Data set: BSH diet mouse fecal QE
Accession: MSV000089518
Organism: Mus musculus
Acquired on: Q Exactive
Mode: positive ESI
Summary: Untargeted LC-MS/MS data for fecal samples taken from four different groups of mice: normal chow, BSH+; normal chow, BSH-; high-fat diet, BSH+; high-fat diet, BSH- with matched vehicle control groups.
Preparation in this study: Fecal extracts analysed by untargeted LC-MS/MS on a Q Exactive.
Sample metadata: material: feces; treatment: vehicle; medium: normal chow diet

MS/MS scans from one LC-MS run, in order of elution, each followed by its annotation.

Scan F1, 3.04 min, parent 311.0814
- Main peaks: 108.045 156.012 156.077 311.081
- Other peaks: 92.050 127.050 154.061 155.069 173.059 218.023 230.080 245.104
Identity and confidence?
Neutral formula C12H14N4O4S ([M+H]+); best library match Sulfadimethoxine, SMILES COc1cc(NS(=O)(=O)c2ccc(N)cc2)nc(OC)n1. Regioisomers cannot be ruled out by MS2.
Assigned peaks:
  311.081: C12H15N4O4S+ (precursor)
  245.104: C12H13N4O2+
  218.023: C6H8N3O4S+ from *S(=O)(=O)Nc1cc(OC)nc(OC)n1
  156.077: C6H10N3O2+ from *Nc1cc(OC)nc(OC)n1
  156.012: C6H6NO2S+ from *S(=O)(=O)c1ccc(N)cc1
  154.061: C6H8N3O2+ from *Nc1cc(OC)nc(OC)n1
  127.050: C5H7N2O2+
  108.045: C6H6NO+
  92.050: C6H6N+ from *c1ccc(N)cc1

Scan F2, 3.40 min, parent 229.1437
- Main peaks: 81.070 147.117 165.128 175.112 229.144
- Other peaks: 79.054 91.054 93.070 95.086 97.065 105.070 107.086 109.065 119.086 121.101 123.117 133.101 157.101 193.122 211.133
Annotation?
[M+H]+ of C12H20O4. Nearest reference: FA 12:2;O2; the fit is partial. The places of the oxygens and of any double bond are not determined.
Assigned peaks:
  229.144: C12H21O4+ (precursor)
  193.122: C12H17O2+
  175.112: C12H15O+
  165.128: C11H17O+
  157.101: C12H13+
  147.117: C11H15+
  133.101: C10H13+
  123.117: C9H15+
  121.101: C9H13+
  119.086: C9H11+
  109.065: C7H9O+
  107.086: C8H11+
  105.070: C8H9+
  97.065: C6H9O+
  95.086: C7H11+
  93.070: C7H9+
  91.054: C7H7+
  81.070: C6H9+
  79.054: C6H7+

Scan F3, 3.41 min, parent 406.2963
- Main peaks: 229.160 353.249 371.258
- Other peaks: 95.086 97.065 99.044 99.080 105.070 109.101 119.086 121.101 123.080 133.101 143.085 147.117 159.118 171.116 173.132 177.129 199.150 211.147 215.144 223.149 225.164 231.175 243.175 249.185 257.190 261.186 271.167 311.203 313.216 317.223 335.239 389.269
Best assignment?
The ion is C24H40NO4+.
Assigned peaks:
  389.269: C24H37O4+
  371.258: C24H35O3+
  353.249: C24H33O2+
  313.216: C21H29O2+
  261.186: C17H25O2+
  257.190: C18H25O+
  243.175: C17H23O+
  229.160: C16H21O+
  215.144: C15H19O+
  159.118: C12H15+
  133.101: C10H13+
  123.080: C8H11O+
  119.086: C9H11+
  95.086: C7H11+

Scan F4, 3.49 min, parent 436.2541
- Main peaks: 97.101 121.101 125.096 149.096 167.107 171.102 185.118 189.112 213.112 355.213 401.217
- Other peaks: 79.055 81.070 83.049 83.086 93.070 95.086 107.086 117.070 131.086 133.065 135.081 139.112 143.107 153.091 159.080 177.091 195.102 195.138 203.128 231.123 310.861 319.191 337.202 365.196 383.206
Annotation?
Likely formula C20H34O9 ([M+NH4]+, ion C20H38NO9+).
Assigned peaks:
  401.217: C20H33O8+
  365.196: C20H29O6+
  355.213: C19H31O6+
  319.191: C19H27O4+
  231.123: C11H19O5+
  213.112: C11H17O4+
  195.138: C12H19O2+
  195.102: C11H15O3+
  189.112: C9H17O4+
  185.118: C10H17O3+
  177.091: C11H13O2+
  171.102: C9H15O3+
  167.107: C10H15O2+
  159.080: C11H11O+
  153.091: C9H13O2+
  149.096: C10H13O+
  143.107: C8H15O2+
  139.112: C9H15O+
  135.081: C9H11O+
  133.065: C9H9O+
  131.086: C10H11+
  125.096: C8H13O+
  121.101: C9H13+
  107.086: C8H11+
  97.101: C7H13+
  93.070: C7H9+
  83.086: C6H11+
  83.049: C5H7O+
  81.070: C6H9+
  79.055: C6H7+

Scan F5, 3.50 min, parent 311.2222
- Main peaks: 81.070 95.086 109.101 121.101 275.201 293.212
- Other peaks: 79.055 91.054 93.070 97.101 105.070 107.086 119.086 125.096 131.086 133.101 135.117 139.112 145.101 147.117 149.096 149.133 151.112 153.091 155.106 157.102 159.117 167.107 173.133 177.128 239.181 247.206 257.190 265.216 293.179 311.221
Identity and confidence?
The ion is C18H31O4+.
Assigned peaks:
  311.221: C18H31O4+ (precursor)
  293.212: C18H29O3+
  275.201: C18H27O2+
  265.216: C17H29O2+
  257.190: C18H25O+
  247.206: C17H27O+
  177.128: C12H17O+
  167.107: C10H15O2+
  159.117: C12H15+
  157.102: C12H13+
  155.106: C9H15O2+
  153.091: C9H13O2+
  151.112: C10H15O+
  149.133: C11H17+
  149.096: C10H13O+
  147.117: C11H15+
  145.101: C11H13+
  139.112: C9H15O+
  135.117: C10H15+
  133.101: C10H13+
  131.086: C10H11+
  125.096: C8H13O+
  121.101: C9H13+
  119.086: C9H11+
  109.101: C8H13+
  107.086: C8H11+
  105.070: C8H9+
  97.101: C7H13+
  95.086: C7H11+
  93.070: C7H9+
  91.054: C7H7+
  81.070: C6H9+
  79.055: C6H7+

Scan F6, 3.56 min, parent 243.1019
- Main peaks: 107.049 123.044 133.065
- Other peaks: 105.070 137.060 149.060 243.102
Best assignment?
C15H14O3, seen as [M+H]+. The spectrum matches Equol, Oc1ccc(C2COc3cc(O)ccc3C2)cc1 (MSI level 2).
Assigned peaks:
  243.102: C15H15O3+ (precursor)
  149.060: C9H9O2+ from *C1COc2cc(O)ccc2C1
  137.060: C8H9O2+
  133.065: C9H9O+
  123.044: C7H7O2+
  107.049: C7H7O+ hydroxybenzyl
  105.070: C8H9+

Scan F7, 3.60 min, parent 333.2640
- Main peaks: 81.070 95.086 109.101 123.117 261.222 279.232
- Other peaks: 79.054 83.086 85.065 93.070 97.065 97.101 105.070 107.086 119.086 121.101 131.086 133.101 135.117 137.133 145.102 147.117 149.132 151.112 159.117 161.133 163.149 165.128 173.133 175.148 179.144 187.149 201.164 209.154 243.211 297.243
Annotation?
Likely formula C18H36O5 ([M+H]+, ion C18H37O5+).
Assigned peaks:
  297.243: C18H33O3+
  279.232: C18H31O2+
  261.222: C18H29O+
  243.211: C18H27+
  179.144: C12H19O+
  173.133: C13H17+
  165.128: C11H17O+
  163.149: C12H19+
  161.133: C12H17+
  159.117: C12H15+
  149.132: C11H17+
  147.117: C11H15+
  145.102: C11H13+
  137.133: C10H17+
  135.117: C10H15+
  133.101: C10H13+
  131.086: C10H11+
  123.117: C9H15+
  121.101: C9H13+
  119.086: C9H11+
  109.101: C8H13+
  107.086: C8H11+
  105.070: C8H9+
  97.101: C7H13+
  97.065: C6H9O+
  95.086: C7H11+
  93.070: C7H9+
  85.065: C5H9O+
  83.086: C6H11+
  81.070: C6H9+
  79.054: C6H7+

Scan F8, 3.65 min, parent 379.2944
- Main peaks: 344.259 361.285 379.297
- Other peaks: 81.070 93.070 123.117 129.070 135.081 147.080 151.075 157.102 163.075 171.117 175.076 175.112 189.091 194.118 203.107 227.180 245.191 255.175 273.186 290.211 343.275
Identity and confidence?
Likely formula C22H38N2O3 ([M+H]+, ion C22H39N2O3+).
Assigned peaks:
  379.297: C22H39N2O3+ (precursor)
  361.285: C22H37N2O2+
  344.259: C22H34NO2+
  290.211: C18H28NO2+
  245.191: C17H25O+
  194.118: C11H16NO2+
  175.112: C12H15O+
  175.076: C11H11O2+
  163.075: C10H11O2+
  151.075: C9H11O2+
  147.080: C10H11O+
  81.070: C6H9+

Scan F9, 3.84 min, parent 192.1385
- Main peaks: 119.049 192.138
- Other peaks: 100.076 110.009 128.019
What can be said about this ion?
The ion is C12H18NO+. Likely class: Benzene and substituted derivatives.
Assigned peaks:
  192.138: C12H18NO+ (precursor)
  119.049: C8H7O+
  100.076: C5H10NO+

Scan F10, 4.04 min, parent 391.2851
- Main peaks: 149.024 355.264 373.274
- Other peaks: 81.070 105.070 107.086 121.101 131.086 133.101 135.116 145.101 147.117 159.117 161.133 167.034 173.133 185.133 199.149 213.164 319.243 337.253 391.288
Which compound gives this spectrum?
The ion is C24H39O4+. Likely class: Steroids and steroid derivatives.
Assigned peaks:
  391.288: C24H39O4+ (precursor)
  373.274: C24H37O3+
  355.264: C24H35O2+
  337.253: C24H33O+
  319.243: C24H31+
  199.149: C15H19+
  173.133: C13H17+
  167.034: C8H7O4+
  161.133: C12H17+
  159.117: C12H15+
  149.024: C8H5O3+
  145.101: C11H13+
  133.101: C10H13+
  131.086: C10H11+
  105.070: C8H9+
  81.070: C6H9+

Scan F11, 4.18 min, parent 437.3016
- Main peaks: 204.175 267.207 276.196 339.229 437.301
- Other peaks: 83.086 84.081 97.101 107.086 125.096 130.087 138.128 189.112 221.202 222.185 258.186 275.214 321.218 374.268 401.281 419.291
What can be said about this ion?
Ion formula probably C24H41N2O5+.
Assigned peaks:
  437.301: C24H41N2O5+ (precursor)
  419.291: C24H39N2O4+
  401.281: C24H37N2O3+
  374.268: C23H36NO3+
  339.229: C18H31N2O4+
  321.218: C18H29N2O3+
  276.196: C17H26NO2+
  267.207: C15H27N2O2+
  258.186: C17H24NO+
  222.185: C14H24NO+
  221.202: C14H25N2+
  204.175: C14H22N+
  189.112: C9H17O4+
  138.128: C9H16N+
  130.087: C6H12NO2+
  125.096: C8H13O+
  97.101: C7H13+
  84.081: C5H10N+

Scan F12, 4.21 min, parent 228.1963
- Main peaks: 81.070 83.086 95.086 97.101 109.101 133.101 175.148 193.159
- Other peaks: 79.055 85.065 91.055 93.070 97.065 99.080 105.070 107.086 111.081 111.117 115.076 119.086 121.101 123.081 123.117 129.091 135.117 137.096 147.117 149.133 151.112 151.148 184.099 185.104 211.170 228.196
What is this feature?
The ion is C13H26NO2+. Likely class: Fatty Acyls.
Assigned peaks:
  228.196: C13H26NO2+ (precursor)
  211.170: C13H23O2+
  193.159: C13H21O+
  175.148: C13H19+
  151.148: C11H19+
  151.112: C10H15O+
  149.133: C11H17+
  147.117: C11H15+
  135.117: C10H15+
  133.101: C10H13+
  123.117: C9H15+
  123.081: C8H11O+
  121.101: C9H13+
  119.086: C9H11+
  111.117: C8H15+
  111.081: C7H11O+
  109.101: C8H13+
  107.086: C8H11+
  105.070: C8H9+
  97.101: C7H13+
  97.065: C6H9O+
  95.086: C7H11+
  93.070: C7H9+
  91.055: C7H7+
  85.065: C5H9O+
  83.086: C6H11+
  81.070: C6H9+
  79.055: C6H7+

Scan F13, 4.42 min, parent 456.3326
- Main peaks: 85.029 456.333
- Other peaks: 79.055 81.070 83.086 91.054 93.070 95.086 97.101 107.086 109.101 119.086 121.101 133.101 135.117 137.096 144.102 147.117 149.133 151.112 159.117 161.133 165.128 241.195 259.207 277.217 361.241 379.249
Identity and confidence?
Lipid: CAR 18:2;O2 (C25H45NO6, [M+H]+). The places of the oxygens and of any double bond are not determined.
Assigned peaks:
  456.333: C25H46NO6+ (precursor)
  379.249: C22H35O5+
  277.217: C18H29O2+
  165.128: C11H17O+
  159.117: C12H15+
  149.133: C11H17+
  147.117: C11H15+
  144.102: C7H14NO2+
  135.117: C10H15+
  133.101: C10H13+
  121.101: C9H13+
  109.101: C8H13+
  107.086: C8H11+
  97.101: C7H13+
  95.086: C7H11+
  93.070: C7H9+
  85.029: C4H5O2+
  83.086: C6H11+
  81.070: C6H9+
  79.055: C6H7+

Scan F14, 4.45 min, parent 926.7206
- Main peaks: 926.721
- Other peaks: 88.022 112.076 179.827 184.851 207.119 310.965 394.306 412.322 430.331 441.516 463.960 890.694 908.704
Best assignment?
No confident match or formula.

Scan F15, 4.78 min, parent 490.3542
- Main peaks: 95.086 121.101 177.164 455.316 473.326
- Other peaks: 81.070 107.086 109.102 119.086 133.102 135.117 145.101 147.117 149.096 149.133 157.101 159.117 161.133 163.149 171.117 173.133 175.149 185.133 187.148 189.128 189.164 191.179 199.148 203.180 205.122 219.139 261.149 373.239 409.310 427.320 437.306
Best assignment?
The ion is C29H48NO5+.
Assigned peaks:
  473.326: C29H45O5+
  455.316: C29H43O4+
  437.306: C29H41O3+
  427.320: C28H43O3+
  409.310: C28H41O2+
  373.239: C23H33O4+
  261.149: C16H21O3+
  219.139: C14H19O2+
  205.122: C13H17O2+
  203.180: C15H23+
  199.148: C15H19+
  191.179: C14H23+
  189.164: C14H21+
  189.128: C13H17O+
  187.148: C14H19+
  185.133: C14H17+
  177.164: C13H21+
  175.149: C13H19+
  173.133: C13H17+
  171.117: C13H15+
  163.149: C12H19+
  161.133: C12H17+
  159.117: C12H15+
  157.101: C12H13+
  149.133: C11H17+
  149.096: C10H13O+
  147.117: C11H15+
  145.101: C11H13+
  135.117: C10H15+
  133.102: C10H13+
  121.101: C9H13+
  119.086: C9H11+
  109.102: C8H13+
  107.086: C8H11+
  95.086: C7H11+
  81.070: C6H9+

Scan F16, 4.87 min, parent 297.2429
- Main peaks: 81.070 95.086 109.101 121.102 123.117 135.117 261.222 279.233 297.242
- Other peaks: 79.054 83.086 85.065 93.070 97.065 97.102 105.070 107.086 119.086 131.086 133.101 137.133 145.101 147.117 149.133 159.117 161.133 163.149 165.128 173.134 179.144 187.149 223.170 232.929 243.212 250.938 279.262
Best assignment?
The ion is C18H33O3+.
Assigned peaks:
  297.242: C18H33O3+ (precursor)
  279.233: C18H31O2+
  261.222: C18H29O+
  243.212: C18H27+
  223.170: C14H23O2+
  179.144: C12H19O+
  165.128: C11H17O+
  163.149: C12H19+
  161.133: C12H17+
  159.117: C12H15+
  149.133: C11H17+
  147.117: C11H15+
  145.101: C11H13+
  137.133: C10H17+
  135.117: C10H15+
  133.101: C10H13+
  131.086: C10H11+
  123.117: C9H15+
  121.102: C9H13+
  119.086: C9H11+
  109.101: C8H13+
  107.086: C8H11+
  105.070: C8H9+
  97.102: C7H13+
  97.065: C6H9O+
  95.086: C7H11+
  93.070: C7H9+
  85.065: C5H9O+
  83.086: C6H11+
  81.070: C6H9+
  79.054: C6H7+

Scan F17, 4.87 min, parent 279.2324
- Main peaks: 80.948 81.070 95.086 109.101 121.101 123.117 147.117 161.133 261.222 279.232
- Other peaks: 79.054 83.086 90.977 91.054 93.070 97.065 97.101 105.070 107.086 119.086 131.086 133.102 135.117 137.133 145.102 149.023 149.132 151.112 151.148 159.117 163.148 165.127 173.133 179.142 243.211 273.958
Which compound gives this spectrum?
The ion is C18H31O2+. May be an in-source fragment of F16.
Assigned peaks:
  279.232: C18H31O2+ (precursor)
  261.222: C18H29O+
  243.211: C18H27+
  165.127: C11H17O+
  163.148: C12H19+
  161.133: C12H17+
  151.148: C11H19+
  151.112: C10H15O+
  149.132: C11H17+
  147.117: C11H15+
  145.102: C11H13+
  137.133: C10H17+
  135.117: C10H15+
  133.102: C10H13+
  131.086: C10H11+
  123.117: C9H15+
  121.101: C9H13+
  119.086: C9H11+
  109.101: C8H13+
  107.086: C8H11+
  105.070: C8H9+
  97.101: C7H13+
  97.065: C6H9O+
  95.086: C7H11+
  93.070: C7H9+
  91.054: C7H7+
  83.086: C6H11+
  81.070: C6H9+
  79.054: C6H7+

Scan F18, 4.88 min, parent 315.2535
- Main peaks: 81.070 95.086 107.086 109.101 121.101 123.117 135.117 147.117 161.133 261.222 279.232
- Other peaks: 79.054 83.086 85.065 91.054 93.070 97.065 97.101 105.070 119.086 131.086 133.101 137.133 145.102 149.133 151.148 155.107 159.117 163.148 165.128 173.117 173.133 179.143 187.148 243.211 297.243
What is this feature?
Likely formula C18H34O4 ([M+H]+, ion C18H35O4+).
Candidates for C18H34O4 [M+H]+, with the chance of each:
  18-hydroxy-(9,10)-epoxy-octadecanoate, O=C(O)CCCCCCCC1OC1CCCCCCCCO, p=0.10
  something else, p=0.90
Assigned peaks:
  297.243: C18H33O3+
  279.232: C18H31O2+
  261.222: C18H29O+
  243.211: C18H27+
  173.133: C13H17+
  173.117: C9H17O3+
  165.128: C11H17O+
  163.148: C12H19+
  161.133: C12H17+
  159.117: C12H15+
  155.107: C9H15O2+
  151.148: C11H19+
  149.133: C11H17+
  147.117: C11H15+
  145.102: C11H13+
  137.133: C10H17+
  135.117: C10H15+
  133.101: C10H13+
  131.086: C10H11+
  123.117: C9H15+
  121.101: C9H13+
  119.086: C9H11+
  109.101: C8H13+
  107.086: C8H11+
  105.070: C8H9+
  97.101: C7H13+
  97.065: C6H9O+
  95.086: C7H11+
  93.070: C7H9+
  91.054: C7H7+
  85.065: C5H9O+
  83.086: C6H11+
  81.070: C6H9+
  79.054: C6H7+
